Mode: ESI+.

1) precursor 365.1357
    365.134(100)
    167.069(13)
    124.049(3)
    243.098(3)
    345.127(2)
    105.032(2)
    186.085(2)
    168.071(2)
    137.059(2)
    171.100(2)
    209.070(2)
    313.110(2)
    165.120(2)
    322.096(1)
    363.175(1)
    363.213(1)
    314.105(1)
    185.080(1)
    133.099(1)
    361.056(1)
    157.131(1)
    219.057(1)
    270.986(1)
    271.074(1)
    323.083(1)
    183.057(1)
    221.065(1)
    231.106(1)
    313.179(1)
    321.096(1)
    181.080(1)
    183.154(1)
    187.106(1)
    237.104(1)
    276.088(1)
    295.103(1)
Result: Ion formula C20H22NaO5+; adduct and structure open. Another ion of the same compound would help confirm this. RT 2.2 min.
Peak assignments: 137.059 C8H9O2+ | 171.100 C9H15O3+ | 365.134 C20H22NaO5+ (precursor)

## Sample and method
Species: Homo sapiens
Mass spectrometer: maXis
Run details: material: skin swab
Data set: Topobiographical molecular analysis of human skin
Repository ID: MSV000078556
